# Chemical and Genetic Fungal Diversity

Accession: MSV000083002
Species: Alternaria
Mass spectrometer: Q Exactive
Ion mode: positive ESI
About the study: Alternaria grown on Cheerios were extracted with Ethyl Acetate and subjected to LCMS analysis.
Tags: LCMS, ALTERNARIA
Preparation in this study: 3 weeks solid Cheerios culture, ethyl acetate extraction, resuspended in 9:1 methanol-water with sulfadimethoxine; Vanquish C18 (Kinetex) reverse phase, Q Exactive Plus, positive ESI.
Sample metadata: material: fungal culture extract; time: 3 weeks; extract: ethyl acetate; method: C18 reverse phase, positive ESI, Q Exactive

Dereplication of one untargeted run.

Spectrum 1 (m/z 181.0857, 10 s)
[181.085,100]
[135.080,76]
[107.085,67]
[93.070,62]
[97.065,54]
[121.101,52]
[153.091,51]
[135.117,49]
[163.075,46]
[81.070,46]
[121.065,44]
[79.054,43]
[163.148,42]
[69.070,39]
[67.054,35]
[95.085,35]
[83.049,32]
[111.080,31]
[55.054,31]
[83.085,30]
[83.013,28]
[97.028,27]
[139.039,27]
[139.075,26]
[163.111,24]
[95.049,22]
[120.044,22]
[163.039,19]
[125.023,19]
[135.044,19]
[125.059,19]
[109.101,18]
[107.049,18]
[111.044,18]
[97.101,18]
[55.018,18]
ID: Ion formula C10H13O3+; adduct and structure open. (p = 0.99)

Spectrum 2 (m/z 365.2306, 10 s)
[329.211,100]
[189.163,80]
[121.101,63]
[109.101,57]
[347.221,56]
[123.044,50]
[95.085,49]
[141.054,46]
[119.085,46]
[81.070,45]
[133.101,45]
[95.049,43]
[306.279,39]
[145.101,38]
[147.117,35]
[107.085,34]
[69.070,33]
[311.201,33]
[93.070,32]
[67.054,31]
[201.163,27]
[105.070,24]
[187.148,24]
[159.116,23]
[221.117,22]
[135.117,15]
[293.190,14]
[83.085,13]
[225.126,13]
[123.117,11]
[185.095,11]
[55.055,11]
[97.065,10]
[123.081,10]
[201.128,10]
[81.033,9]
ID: Ion formula C21H33O5+; adduct and structure open. Class: Prenol lipids. (p = 1.00)

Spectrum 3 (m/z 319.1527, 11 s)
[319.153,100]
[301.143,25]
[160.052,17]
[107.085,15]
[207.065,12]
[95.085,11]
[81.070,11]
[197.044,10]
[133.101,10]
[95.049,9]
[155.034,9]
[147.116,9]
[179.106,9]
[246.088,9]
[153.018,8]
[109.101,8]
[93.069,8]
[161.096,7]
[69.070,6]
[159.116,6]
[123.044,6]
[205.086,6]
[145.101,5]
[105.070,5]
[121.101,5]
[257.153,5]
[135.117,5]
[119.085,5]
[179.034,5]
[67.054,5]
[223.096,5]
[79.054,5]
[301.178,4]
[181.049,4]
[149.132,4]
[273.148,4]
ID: Likely formula C18H22O5 ([M+H]+, ion C18H23O5+). (p = 0.87)
